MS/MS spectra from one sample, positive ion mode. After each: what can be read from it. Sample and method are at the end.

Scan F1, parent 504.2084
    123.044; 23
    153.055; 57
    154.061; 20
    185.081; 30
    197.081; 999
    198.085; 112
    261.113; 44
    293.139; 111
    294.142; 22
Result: Likely formula C22H30O12 ([M+NH4]+, ion C22H34NO12+). (p = 0.99). It comes off at 3.6 min.
Peak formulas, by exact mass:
  153.055 C8H9O3+
  197.081 C10H13O4+
  261.113 C15H17O4+
  293.139 C16H21O5+

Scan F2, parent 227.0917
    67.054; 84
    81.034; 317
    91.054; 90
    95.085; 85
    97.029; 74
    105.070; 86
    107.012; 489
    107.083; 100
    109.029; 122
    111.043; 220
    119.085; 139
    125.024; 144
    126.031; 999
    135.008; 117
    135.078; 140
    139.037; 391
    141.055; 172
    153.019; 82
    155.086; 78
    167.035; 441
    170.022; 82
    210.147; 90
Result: Likely formula C11H14O5 ([M+H]+, ion C11H15O5+). (p = 0.94). It comes off at 3.4 min.
Peak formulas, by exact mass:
  67.054 C5H7+
  81.034 C5H5O+
  91.054 C7H7+
  95.085 C7H11+
  97.029 C5H5O2+
  105.070 C8H9+
  109.029 C6H5O2+
  111.043 C6H7O2+
  119.085 C9H11+
  125.024 C6H5O3+
  126.031 C6H6O3+•
  141.055 C7H9O3+
  153.019 C7H5O4+
  167.035 C8H7O4+

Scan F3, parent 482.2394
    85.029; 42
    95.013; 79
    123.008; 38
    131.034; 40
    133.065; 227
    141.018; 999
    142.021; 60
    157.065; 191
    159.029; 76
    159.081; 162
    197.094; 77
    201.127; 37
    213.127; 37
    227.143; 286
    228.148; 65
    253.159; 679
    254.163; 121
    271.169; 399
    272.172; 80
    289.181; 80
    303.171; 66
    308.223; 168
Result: [M+NH4]+ of C24H32O9: 16-Glucuronide-estriol, CC12CCC3c4ccc(O)cc4CCC3C1CC(OC1OC(C(=O)O)C(O)C(O)C1O)C2O, or an isomer much like it. Likely class: Steroids and steroid derivatives. (p = 0.95). It comes off at 3.6 min.
Peak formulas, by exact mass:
  85.029 C4H5O2+
  95.013 C5H3O2+
  131.034 C5H7O4+
  133.065 C9H9O+
  141.018 C6H5O4+
  157.065 C11H9O+
  159.029 C6H7O5+
  159.081 C11H11O+
  227.143 C16H19O+
  253.159 C18H21O+
  271.169 C18H23O2+
  289.181 C18H25O3+
  308.223 C18H30NO3+
Ranked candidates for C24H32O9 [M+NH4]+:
  16-Glucuronide-estriol, CC12CCC3c4ccc(O)cc4CCC3C1CC(OC1OC(C(=O)O)C(O)C(O)C1O)C2O, p=0.25
  16alpha,17alpha-estriol 17-O-(beta-glucuronate), CC12CCC3c4ccc(O)cc4CCC3C1CC(O)C2OC1OC(C(=O)O)C(O)C(O)C1O, p=0.22
  estriol 3-glucuronide, CC12CCC3c4ccc(OC5OC(C(=O)O)C(O)C(O)C5O)cc4CCC3C1CC(O)C2O, p=0.17
  CC12CCC3c4ccc(O)cc4CCC3C1CCC2(O)OC1OC(C(=O)O)C(O)C(O)C1O, p=0.05
  other, p=0.31

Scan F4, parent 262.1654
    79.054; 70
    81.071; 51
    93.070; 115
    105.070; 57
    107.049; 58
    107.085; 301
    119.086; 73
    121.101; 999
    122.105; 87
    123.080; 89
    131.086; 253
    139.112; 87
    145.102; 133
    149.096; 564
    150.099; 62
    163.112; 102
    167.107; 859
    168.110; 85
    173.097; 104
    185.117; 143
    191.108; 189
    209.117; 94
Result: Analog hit: a known compound | CCCCCCC(C(=O)O)C(O)CC(=O)O | [M+NH4]+ | delta +12.0000 | +C. That gives C12H20O5 ([M+NH4]+). The scaffold is a hypothesis. It comes off at 3.7 min.
Peak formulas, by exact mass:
  79.054 C6H7+
  81.071 C6H9+
  93.070 C7H9+
  105.070 C8H9+
  107.049 C7H7O+
  107.085 C8H11+
  119.086 C9H11+
  121.101 C9H13+
  131.086 C10H11+
  139.112 C9H15O+
  145.102 C11H13+
  149.096 C10H13O+
  163.112 C11H15O+
  167.107 C10H15O2+
  185.117 C10H17O3+
  209.117 C12H17O3+

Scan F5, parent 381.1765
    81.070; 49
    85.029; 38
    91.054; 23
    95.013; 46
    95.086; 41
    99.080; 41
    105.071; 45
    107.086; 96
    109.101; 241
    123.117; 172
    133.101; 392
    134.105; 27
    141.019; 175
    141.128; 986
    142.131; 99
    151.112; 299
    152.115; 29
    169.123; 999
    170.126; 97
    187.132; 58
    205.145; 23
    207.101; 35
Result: Likely formula C16H28O10 ([M+H]+, ion C16H29O10+). (p = 0.97). It comes off at 3.3 min.
Peak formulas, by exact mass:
  81.070 C6H9+
  95.013 C5H3O2+
  95.086 C7H11+
  99.080 C6H11O+
  105.071 C8H9+
  107.086 C8H11+
  109.101 C8H13+
  123.117 C9H15+
  133.101 C10H13+
  141.019 C6H5O4+
  141.128 C9H17O+
  151.112 C10H15O+
  169.123 C10H17O2+
  187.132 C10H19O3+

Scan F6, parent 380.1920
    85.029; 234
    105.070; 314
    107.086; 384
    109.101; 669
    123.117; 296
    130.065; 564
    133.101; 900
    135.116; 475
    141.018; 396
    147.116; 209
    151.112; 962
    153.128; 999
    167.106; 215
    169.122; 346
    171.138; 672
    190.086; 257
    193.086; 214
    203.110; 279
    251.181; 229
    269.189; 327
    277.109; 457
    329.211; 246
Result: The ion is C16H30NO9+. (p = 0.95). It comes off at 3.5 min.
Peak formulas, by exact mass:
  85.029 C4H5O2+
  105.070 C8H9+
  107.086 C8H11+
  109.101 C8H13+
  123.117 C9H15+
  133.101 C10H13+
  135.116 C10H15+
  141.018 C6H5O4+
  147.116 C11H15+
  151.112 C10H15O+
  153.128 C10H17O+
  167.106 C10H15O2+
  169.122 C10H17O2+
  171.138 C10H19O2+
  190.086 C11H12NO2+
  193.086 C11H13O3+

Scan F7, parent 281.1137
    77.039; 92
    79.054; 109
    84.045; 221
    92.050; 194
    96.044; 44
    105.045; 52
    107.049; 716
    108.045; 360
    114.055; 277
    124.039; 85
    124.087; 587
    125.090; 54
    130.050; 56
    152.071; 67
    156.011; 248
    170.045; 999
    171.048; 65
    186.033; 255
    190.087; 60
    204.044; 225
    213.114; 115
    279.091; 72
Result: Likely formula C13H16N2O5 ([M+H]+, ion C13H17N2O5+). (p = 0.92). It comes off at 2.7 min.
Peak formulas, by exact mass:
  77.039 C6H5+
  79.054 C6H7+
  84.045 C4H6NO+
  92.050 C6H6N+
  96.044 C5H6NO+
  105.045 C6H5N2+
  107.049 C7H7O+
  108.045 C6H6NO+
  114.055 C5H8NO2+
  124.039 C6H6NO2+
  130.050 C5H8NO3+
  152.071 C8H10NO2+
  170.045 C7H8NO4+
  190.087 C11H12NO2+
Ranked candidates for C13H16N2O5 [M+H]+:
  5-amino-5-oxo-2-[(2-phenoxyacetyl)amino]pentanoic acid, NC(=O)CCC(NC(=O)COc1ccccc1)C(=O)O (in silico), p=0.22
  other, p=0.78

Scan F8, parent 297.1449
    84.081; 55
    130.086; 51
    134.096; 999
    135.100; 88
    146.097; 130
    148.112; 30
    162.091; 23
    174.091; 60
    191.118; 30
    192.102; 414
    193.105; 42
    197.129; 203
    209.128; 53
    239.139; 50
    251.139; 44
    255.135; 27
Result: Likely formula C14H20N2O5 ([M+H]+, ion C14H21N2O5+). Likely class: Carboxylic acids and derivatives. (p = 0.97). It comes off at 3.1 min.
Peak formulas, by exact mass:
  84.081 C5H10N+
  130.086 C6H12NO2+
  134.096 C9H12N+
  146.097 C10H12N+
  174.091 C11H12NO+
  192.102 C11H14NO2+
  197.129 C10H17N2O2+
  209.128 C11H17N2O2+
  239.139 C12H19N2O3+
  251.139 C13H19N2O3+
Ranked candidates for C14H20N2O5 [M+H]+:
  CC(=O)NC(CCCCn1cccc1C(=O)CO)C(=O)O (in silico), p=0.11
  CC(=O)NC(CCCCn1c(C=O)ccc1CO)C(=O)O (in silico), p=0.03
  other, p=0.86

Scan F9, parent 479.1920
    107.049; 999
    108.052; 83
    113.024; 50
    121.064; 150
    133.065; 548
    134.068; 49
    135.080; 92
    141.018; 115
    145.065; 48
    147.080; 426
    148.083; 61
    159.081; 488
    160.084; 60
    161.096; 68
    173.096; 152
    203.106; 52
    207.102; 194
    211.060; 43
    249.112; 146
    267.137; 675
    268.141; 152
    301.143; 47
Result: Likely formula C24H30O10 ([M+H]+, ion C24H31O10+). Likely class: Lignan glycosides. (p = 0.95). It comes off at 3.4 min.
Peak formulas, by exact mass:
  107.049 C7H7O+
  113.024 C5H5O3+
  121.064 C8H9O+
  133.065 C9H9O+
  135.080 C9H11O+
  141.018 C6H5O4+
  145.065 C10H9O+
  147.080 C10H11O+
  159.081 C11H11O+
  161.096 C11H13O+
  173.096 C12H13O+
  203.106 C13H15O2+
  207.102 C12H15O3+
  211.060 C10H11O5+
  249.112 C14H17O4+
  267.137 C18H19O2+
  301.143 C18H21O4+
Ranked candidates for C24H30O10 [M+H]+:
  Enterodiol glucuronide, O=C(O)C1OC(Oc2cccc(CC(CO)C(CO)Cc3cccc(O)c3)c2)C(O)C(O)C1O, p=0.11
  other, p=0.89

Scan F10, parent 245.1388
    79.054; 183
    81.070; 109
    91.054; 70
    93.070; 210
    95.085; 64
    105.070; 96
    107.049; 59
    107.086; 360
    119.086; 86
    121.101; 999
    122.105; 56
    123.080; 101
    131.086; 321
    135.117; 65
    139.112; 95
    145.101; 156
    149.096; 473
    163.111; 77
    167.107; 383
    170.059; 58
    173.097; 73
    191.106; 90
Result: The ion is C12H21O5+. (p = 1.00). It comes off at 3.7 min.
Peak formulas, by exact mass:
  79.054 C6H7+
  81.070 C6H9+
  91.054 C7H7+
  93.070 C7H9+
  95.085 C7H11+
  105.070 C8H9+
  107.049 C7H7O+
  107.086 C8H11+
  119.086 C9H11+
  121.101 C9H13+
  123.080 C8H11O+
  131.086 C10H11+
  135.117 C10H15+
  139.112 C9H15O+
  145.101 C11H13+
  149.096 C10H13O+
  163.111 C11H15O+
  167.107 C10H15O2+
  173.097 C12H13O+
  191.106 C12H15O2+

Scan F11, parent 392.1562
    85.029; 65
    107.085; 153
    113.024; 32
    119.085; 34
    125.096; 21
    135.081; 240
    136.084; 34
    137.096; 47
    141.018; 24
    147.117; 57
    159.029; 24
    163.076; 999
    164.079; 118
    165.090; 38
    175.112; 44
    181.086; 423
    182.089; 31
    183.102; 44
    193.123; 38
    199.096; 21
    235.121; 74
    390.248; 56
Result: Likely formula C16H22O10 ([M+NH4]+, ion C16H26NO10+). (p = 0.95). It comes off at 3.2 min.
Peak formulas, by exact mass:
  85.029 C4H5O2+
  107.085 C8H11+
  135.081 C9H11O+
  137.096 C9H13O+
  147.117 C11H15+
  163.076 C10H11O2+
  175.112 C12H15O+
  181.086 C10H13O3+
  183.102 C10H15O3+
Ranked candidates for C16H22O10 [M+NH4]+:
  CC(=CC1C(C(=O)OC2OC(C(=O)O)C(O)C(O)C2O)C1(C)C)C(=O)O, p=0.13
  other, p=0.87

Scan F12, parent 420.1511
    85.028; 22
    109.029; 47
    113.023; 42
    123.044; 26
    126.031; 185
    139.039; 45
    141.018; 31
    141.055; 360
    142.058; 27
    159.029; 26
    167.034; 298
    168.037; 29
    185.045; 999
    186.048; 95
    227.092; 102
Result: Likely formula C17H22O11 ([M+NH4]+, ion C17H26NO11+). (p = 0.96). It comes off at 3.4 min.
Peak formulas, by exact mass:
  109.029 C6H5O2+
  113.023 C5H5O3+
  126.031 C6H6O3+•
  139.039 C7H7O3+
  141.055 C7H9O3+
  167.034 C8H7O4+
  185.045 C8H9O5+
  227.092 C11H15O5+

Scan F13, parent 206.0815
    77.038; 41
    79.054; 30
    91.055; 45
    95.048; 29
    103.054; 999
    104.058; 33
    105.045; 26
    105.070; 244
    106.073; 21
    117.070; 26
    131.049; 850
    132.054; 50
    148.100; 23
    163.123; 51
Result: The ion is C11H12NO3+. (p = 0.92). It comes off at 3.4 min.
Peak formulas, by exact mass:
  77.038 C6H5+
  91.055 C7H7+
  103.054 C8H7+
  105.070 C8H9+
  131.049 C9H7O+

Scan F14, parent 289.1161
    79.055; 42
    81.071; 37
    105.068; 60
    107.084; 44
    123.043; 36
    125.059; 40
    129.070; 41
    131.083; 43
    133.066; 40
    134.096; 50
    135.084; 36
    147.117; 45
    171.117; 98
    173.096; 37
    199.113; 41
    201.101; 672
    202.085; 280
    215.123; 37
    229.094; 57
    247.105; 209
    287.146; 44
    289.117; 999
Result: Likely formula C13H18N2O4 ([M+Na]+, ion C13H18N2NaO4+). Likely class: Carboxylic acids and derivatives. (p = 0.91). It comes off at 3.3 min.
Peak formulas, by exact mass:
  79.055 C6H7+
  81.071 C6H9+
  123.043 C5H8NaO2+
  125.059 C7H9O2+
  129.070 C10H9+
  134.096 C9H12N+
  147.117 C11H15+
  173.096 C12H13O+
  201.101 C10H14N2NaO+
  202.085 C10H13NNaO2+
  229.094 C11H14N2NaO2+
  247.105 C11H16N2NaO3+
  289.117 C13H18N2NaO4+ precursor

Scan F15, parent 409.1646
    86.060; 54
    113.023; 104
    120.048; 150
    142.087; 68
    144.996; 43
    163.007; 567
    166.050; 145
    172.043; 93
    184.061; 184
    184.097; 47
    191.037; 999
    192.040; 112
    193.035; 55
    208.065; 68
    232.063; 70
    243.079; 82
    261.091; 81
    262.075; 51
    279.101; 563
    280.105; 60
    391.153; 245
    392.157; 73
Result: Likely formula C16H28N2O8S ([M+H]+, ion C16H29N2O8S+). (p = 0.93). It comes off at 2.5 min.
Peak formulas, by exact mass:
  86.060 C4H8NO+
  113.023 C5H5O3+
  120.048 C4H10NOS+
  142.087 C7H12NO2+
  144.996 C5H5O3S+
  163.007 C5H7O4S+
  166.050 C8H8NO3+
  172.043 C7H10NO2S+
  184.061 C8H10NO4+
  184.097 C9H14NO3+
  191.037 C7H11O4S+
  193.035 C6H9O7+
  208.065 C7H14NO4S+
  232.063 C9H14NO4S+
  261.091 C10H17N2O4S+
  262.075 C10H16NO5S+
  279.101 C10H19N2O5S+
  391.153 C16H27N2O7S+

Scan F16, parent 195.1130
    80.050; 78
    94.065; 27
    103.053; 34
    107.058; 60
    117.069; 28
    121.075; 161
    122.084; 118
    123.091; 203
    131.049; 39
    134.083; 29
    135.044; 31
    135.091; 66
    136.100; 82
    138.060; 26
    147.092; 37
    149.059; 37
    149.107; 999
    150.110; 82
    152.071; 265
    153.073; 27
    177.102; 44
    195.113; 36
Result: Likely formula C10H14N2O2 ([M+H]+, ion C10H15N2O2+). Likely class: Diazines. (p = 0.92). It comes off at 2.8 min.
Peak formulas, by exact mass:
  80.050 C5H6N+
  121.075 C7H9N2+
  122.084 C7H10N2+•
  123.091 C7H11N2+
  135.091 C8H11N2+
  149.107 C9H13N2+
  152.071 C8H10NO2+
  177.102 C10H13N2O+
  195.113 C10H15N2O2+ precursor
Ranked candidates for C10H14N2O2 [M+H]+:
  4-(5,6-dimethylpyrazin-2-yl)butanoic acid, Cc1ncc(CCCC(=O)O)nc1C, p=0.10
  Cc1cnc(C)c(CCCC(=O)O)n1 (in silico), p=0.07
  Cc1cnc(CCCC(=O)O)c(C)n1 (in silico), p=0.04
  other, p=0.79

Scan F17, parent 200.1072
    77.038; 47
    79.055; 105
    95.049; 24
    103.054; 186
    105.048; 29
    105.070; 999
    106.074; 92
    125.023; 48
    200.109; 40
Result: The ion is C13H14NO+. (p = 0.99). It comes off at 2.6 min.
Peak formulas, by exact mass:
  77.038 C6H5+
  79.055 C6H7+
  103.054 C8H7+
  105.070 C8H9+
  200.109 C13H14NO+ precursor

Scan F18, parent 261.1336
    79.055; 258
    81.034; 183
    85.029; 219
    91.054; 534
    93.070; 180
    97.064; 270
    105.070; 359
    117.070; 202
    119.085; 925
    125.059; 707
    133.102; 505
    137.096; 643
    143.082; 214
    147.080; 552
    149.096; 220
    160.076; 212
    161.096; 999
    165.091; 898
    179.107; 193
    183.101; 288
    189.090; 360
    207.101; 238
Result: Likely formula C12H20O6 ([M+H]+, ion C12H21O6+). (p = 0.96). It comes off at 3.0 min.
Peak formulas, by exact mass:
  79.055 C6H7+
  81.034 C5H5O+
  85.029 C4H5O2+
  91.054 C7H7+
  93.070 C7H9+
  97.064 C6H9O+
  105.070 C8H9+
  117.070 C9H9+
  119.085 C9H11+
  125.059 C7H9O2+
  133.102 C10H13+
  137.096 C9H13O+
  147.080 C10H11O+
  149.096 C10H13O+
  161.096 C11H13O+
  165.091 C10H13O2+
  179.107 C11H15O2+
  183.101 C10H15O3+
  207.101 C12H15O3+

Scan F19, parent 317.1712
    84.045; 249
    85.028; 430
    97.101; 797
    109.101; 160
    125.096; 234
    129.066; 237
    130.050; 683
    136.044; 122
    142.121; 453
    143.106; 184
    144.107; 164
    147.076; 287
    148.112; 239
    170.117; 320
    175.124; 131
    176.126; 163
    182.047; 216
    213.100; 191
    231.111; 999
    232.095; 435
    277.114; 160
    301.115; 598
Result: Likely formula C14H24N2O6 ([M+H]+, ion C14H25N2O6+). (p = 0.94). It comes off at 2.8 min.
Peak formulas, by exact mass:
  84.045 C4H6NO+
  85.028 C4H5O2+
  97.101 C7H13+
  109.101 C8H13+
  125.096 C8H13O+
  129.066 C5H9N2O2+
  130.050 C5H8NO3+
  147.076 C5H11N2O3+
  148.112 C10H14N+
  170.117 C9H16NO2+
  213.100 C10H15NO4+•

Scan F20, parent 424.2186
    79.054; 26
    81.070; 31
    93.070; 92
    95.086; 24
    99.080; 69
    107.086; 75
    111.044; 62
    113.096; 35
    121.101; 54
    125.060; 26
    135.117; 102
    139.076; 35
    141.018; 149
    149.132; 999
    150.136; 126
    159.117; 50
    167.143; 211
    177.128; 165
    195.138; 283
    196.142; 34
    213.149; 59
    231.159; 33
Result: Likely formula C18H30O10 ([M+NH4]+, ion C18H34NO10+). (p = 0.98). It comes off at 3.6 min.
Peak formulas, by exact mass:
  93.070 C7H9+
  99.080 C6H11O+
  107.086 C8H11+
  111.044 C6H7O2+
  121.101 C9H13+
  135.117 C10H15+
  141.018 C6H5O4+
  149.132 C11H17+
  159.117 C12H15+
  167.143 C11H19O+
  177.128 C12H17O+
  195.138 C12H19O2+
  213.149 C12H21O3+

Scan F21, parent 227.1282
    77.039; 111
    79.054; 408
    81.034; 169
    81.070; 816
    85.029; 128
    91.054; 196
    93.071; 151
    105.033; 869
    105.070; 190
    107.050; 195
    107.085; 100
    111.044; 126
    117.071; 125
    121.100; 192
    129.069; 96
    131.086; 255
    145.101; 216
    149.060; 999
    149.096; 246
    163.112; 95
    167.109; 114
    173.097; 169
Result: Likely formula C12H18O4 ([M+H]+, ion C12H19O4+). (p = 0.96). It comes off at 3.7 min.
Peak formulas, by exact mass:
  77.039 C6H5+
  79.054 C6H7+
  81.034 C5H5O+
  81.070 C6H9+
  85.029 C4H5O2+
  91.054 C7H7+
  93.071 C7H9+
  105.033 C7H5O+
  105.070 C8H9+
  107.085 C8H11+
  111.044 C6H7O2+
  117.071 C9H9+
  129.069 C10H9+
  131.086 C10H11+
  145.101 C11H13+
  149.060 C9H9O2+
  149.096 C10H13O+
  163.112 C11H15O+
  173.097 C12H13O+
Ranked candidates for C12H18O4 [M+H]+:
  12-hydroxyjasmonic acid, O=C(O)CC1CCC(=O)C1CC=CCCO, p=0.07
  Dendrodolide F, CC1CC=CC(O)CC=CC(O)CC(=O)O1, p=0.05
  4'-hydroxyjasmonic acid, CC(O)C=CCC1C(=O)CCC1CC(=O)O, p=0.03
  other, p=0.85

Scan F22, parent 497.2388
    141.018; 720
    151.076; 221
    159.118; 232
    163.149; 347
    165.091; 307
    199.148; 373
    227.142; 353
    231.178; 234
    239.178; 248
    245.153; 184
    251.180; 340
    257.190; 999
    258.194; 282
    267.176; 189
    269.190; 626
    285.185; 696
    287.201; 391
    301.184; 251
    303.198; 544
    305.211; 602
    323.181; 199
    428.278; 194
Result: The ion is C25H37O10+. (p = 0.94). It comes off at 3.9 min.
Peak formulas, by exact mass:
  141.018 C6H5O4+
  151.076 C9H11O2+
  165.091 C10H13O2+
  199.148 C15H19+
  227.142 C16H19O+
  245.153 C16H21O2+
  251.180 C19H23+
  257.190 C18H25O+
  269.190 C19H25O+
  285.185 C19H25O2+
  287.201 C19H27O2+
  305.211 C19H29O3+

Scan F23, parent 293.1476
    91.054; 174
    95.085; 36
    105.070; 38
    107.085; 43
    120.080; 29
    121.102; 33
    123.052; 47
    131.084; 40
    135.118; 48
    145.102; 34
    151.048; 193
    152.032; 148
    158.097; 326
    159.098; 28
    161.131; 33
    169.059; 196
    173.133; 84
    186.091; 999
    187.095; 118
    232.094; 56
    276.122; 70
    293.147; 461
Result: Likely formula C13H22N2O4 ([M+Na]+, ion C13H22N2NaO4+). (p = 0.95). It comes off at 3.6 min.
Peak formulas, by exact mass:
  91.054 C7H7+
  107.085 C8H11+
  123.052 C4H8N2NaO+
  151.048 C5H8N2NaO2+
  152.032 C5H7NNaO3+
  158.097 C11H12N+
  169.059 C5H10N2NaO3+
  186.091 C12H12NO+
  232.094 C11H15NNaO3+
  276.122 C13H19NNaO4+
  293.147 C13H22N2NaO4+ precursor

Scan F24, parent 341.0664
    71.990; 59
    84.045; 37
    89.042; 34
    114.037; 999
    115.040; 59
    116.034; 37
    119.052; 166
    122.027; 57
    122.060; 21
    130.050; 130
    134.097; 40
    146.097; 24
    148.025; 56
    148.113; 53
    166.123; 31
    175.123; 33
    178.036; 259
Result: Likely formula C11H20N2O4S3 ([M+H]+, ion C11H21N2O4S3+). Likely class: Carboxylic acids and derivatives. (p = 0.98). It comes off at 2.6 min.
Peak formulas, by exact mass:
  71.990 C2H2NS+
  114.037 C5H8NS+
  119.052 C5H11OS+
  122.027 C3H8NO2S+
  130.050 C5H8NO3+
  148.025 C5H10NS2+
  148.113 C10H14N+
  178.036 C6H12NOS2+
Ranked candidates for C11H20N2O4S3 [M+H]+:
  Thujan-3-ol, CC(=O)NC(CSC(S)=NCCCC[S+](C)[O-])C(=O)O, p=0.49
  other, p=0.51

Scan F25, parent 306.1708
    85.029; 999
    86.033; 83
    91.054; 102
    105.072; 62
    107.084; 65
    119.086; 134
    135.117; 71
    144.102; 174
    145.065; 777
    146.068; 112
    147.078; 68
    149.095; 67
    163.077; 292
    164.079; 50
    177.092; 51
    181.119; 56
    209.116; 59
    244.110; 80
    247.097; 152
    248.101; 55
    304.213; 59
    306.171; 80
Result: The ion is C17H24NO4+. (p = 1.00). It comes off at 3.8 min.
Peak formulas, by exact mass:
  85.029 C4H5O2+
  91.054 C7H7+
  119.086 C9H11+
  135.117 C10H15+
  144.102 C7H14NO2+
  145.065 C10H9O+
  149.095 C10H13O+
  177.092 C11H13O2+
  209.116 C12H17O3+
  247.097 C14H15O4+
  306.171 C17H24NO4+ precursor

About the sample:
Sample origin: Homo sapiens
MS platform: maXis
Study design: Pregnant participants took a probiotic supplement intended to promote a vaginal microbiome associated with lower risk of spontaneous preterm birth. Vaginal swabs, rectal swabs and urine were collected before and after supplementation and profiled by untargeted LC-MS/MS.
This injection: material: urine; clinical group: pregnant; method: C18 RP-UHPLC, positive, Bruker maXis Impact; treatment: after probiotic supplement
Title: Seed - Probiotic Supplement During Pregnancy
